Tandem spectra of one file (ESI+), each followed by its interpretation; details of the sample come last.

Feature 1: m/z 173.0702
155.0613   1.000 C10H7N2+ | 104.0499   0.325 C7H6N+ | 128.0495   0.318 C9H6N+ | 173.0737   0.284 | 145.0742   0.137 | 156.0639   0.133 | 155.0293   0.121 | 146.0566   0.047 | 129.0459   0.041 C8H5N2+
Best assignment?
Ion C10H9N2O+, likely [M+H]+ of C10H8N2O; structure open. (p = 0.99). Observed at 2.9 min.

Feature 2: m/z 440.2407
184.0733   1.000 | 104.1049   0.132 | 125.0023   0.125 | 185.0666   0.097 | 194.0816   0.078 C10H12NO3+ | 239.1708   0.066 | 233.0657   0.065 | 429.0427   0.054 | 197.1331   0.051 C15H17+ | 261.0884   0.051
Annotation?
Lipid PC 11:0 (C19H38NO8P, [M+H]+); chains and positions are not fixed. (p = 0.91). Observed at 3.4 min.

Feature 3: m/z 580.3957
580.3921   1.000 precursor | 115.0871   0.466 C5H11N2O+ | 544.3759   0.402 C31H50N3O5+ | 526.3641   0.365 C31H48N3O4+ | 562.3833   0.319 C31H52N3O6+ | 172.1088   0.307 | 337.2505   0.303 C19H33N2O3+ | 133.0974   0.287 C5H13N2O2+ | 190.1196   0.241 | 116.0701   0.191 C5H10NO2+
Best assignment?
Ion C31H54N3O7+, likely [M+H]+ of C31H53N3O7; structure open. Likely class: Steroids and steroid derivatives. (p = 0.95). Observed at 4.1 min.
Chance of each structure for C31H53N3O7 [M+H]+: CC(CCC(=O)NCC(=O)NC(CCCN)C(=O)O)C1CCC2C3C(O)CC4CC(O)CCC4(C)C3CC(O)C12C (in silico) (0.22); none of these (0.78)

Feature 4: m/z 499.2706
365.2821   1.000 | 383.2925   0.896 | 401.3026   0.708 C26H41O3+ | 185.1353   0.517 C11H21S+ | 145.1013   0.515 C11H13+ | 187.1484   0.428 C14H19+ | 225.1645   0.405 C17H21+ | 159.1180   0.398 | 197.1349   0.365 C12H21S+ | 171.1196   0.359 C10H19S+
What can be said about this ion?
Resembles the [M+H-H2O]+ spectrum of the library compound (CC(CCC(CCO)OS(=O)(=O)O)C1CCC2C3C(O)CC4CC(O)CCC4(C)C3CC(O)C12C, m/z 501.2881); the precursor differs by -H2. That gives C26H43O7S+. The scaffold is a hypothesis. Observed at 4.1 min.

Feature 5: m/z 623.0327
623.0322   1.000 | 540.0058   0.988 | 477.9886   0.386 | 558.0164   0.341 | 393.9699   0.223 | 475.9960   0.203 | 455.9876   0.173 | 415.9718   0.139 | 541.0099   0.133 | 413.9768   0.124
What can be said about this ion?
Not annotated. Observed at 4.4 min.

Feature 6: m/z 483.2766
385.3082   1.000 C26H41O2+ | 412.2826   0.613 | 337.2499   0.426 | 367.2977   0.369 | 213.1630   0.292 C16H21+ | 253.1966   0.287 | 227.1788   0.263 C17H23+ | 199.1493   0.252 C15H19+ | 386.3083   0.250 | 319.2408   0.219
Annotation?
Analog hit: a known compound | CC(CCCC(C)(O)COS(=O)(=O)O)C1CCC2C3C(O)CC4CC(O)CCC4(C)C3CC(O)C12C | [M+H-2H2O]+ | delta -14.0157 | -CH2. That gives C26H43O6S+. The formula is firmer than the structure. Observed at 4.6 min.

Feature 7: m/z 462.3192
337.2512   1.000 C24H33O+ | 213.1619   0.551 C16H21+ | 412.2845   0.494 C26H38NO3+ | 227.1424   0.487 C16H19O+ | 319.2430   0.481 C24H31+ | 209.1337   0.375 C16H17+ | 227.1800   0.304 C17H23+ | 199.1496   0.295 | 159.1174   0.257 C12H15+ | 147.1157   0.205 C11H15+
Best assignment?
Ion formula C27H44NO5+; adduct and structure open. Likely class: Steroids and steroid derivatives. (p = 1.00). Observed at 4.9 min.

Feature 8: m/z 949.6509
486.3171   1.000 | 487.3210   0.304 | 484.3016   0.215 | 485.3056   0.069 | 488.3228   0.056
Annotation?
Ion formula C54H90N2NaO10+; adduct and structure open. Likely class: Steroids and steroid derivatives. (p = 1.00). Observed at 5.5 min.

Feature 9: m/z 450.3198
184.0730   1.000 | 201.1637   0.885 C15H21+ | 414.2987   0.876 C26H40NO3+ | 339.2657   0.833 C24H35O+ | 215.1797   0.691 C16H23+ | 321.2562   0.544 C24H33+ | 355.2575   0.459 | 158.0834   0.373 | 187.1493   0.373 C14H19+ | 159.1159   0.359 C12H15+
Which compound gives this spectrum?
Level 4: C26H43NO5 | [M+H]+. Observed at 6.1 min.

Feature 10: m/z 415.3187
355.2600   1.000 C24H35O2+ | 245.1535   0.580 C16H21O2+ | 213.1624   0.505 C16H21+ | 397.3082   0.499 C27H41O2+ | 185.1321   0.363 C14H17+ | 159.1156   0.355 C12H15+ | 184.0722   0.332 | 199.1466   0.322 C15H19+ | 227.1467   0.304 | 337.2505   0.287 C24H33O+
Annotation?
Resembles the [M+H-2H2O]+ spectrum of cholic acid (CC(CCC(=O)O)C1CCC2C3C(O)CC4CC(O)CCC4(C)C3CC(O)C12C, m/z 373.2737); the precursor differs by +C3H6. Ion formula C27H43O3+. The formula is firmer than the structure. Observed at 6.2 min.

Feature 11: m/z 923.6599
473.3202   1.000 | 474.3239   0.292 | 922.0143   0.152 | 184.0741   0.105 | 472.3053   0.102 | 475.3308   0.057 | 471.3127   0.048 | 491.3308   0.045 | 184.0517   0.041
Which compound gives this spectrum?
Ion formula C54H92NaO10+; adduct and structure open. Likely class: Steroids and steroid derivatives. (p = 1.00). Observed at 6.2 min.

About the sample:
Source given for the study: animalia
Instrument: maXis
Preparation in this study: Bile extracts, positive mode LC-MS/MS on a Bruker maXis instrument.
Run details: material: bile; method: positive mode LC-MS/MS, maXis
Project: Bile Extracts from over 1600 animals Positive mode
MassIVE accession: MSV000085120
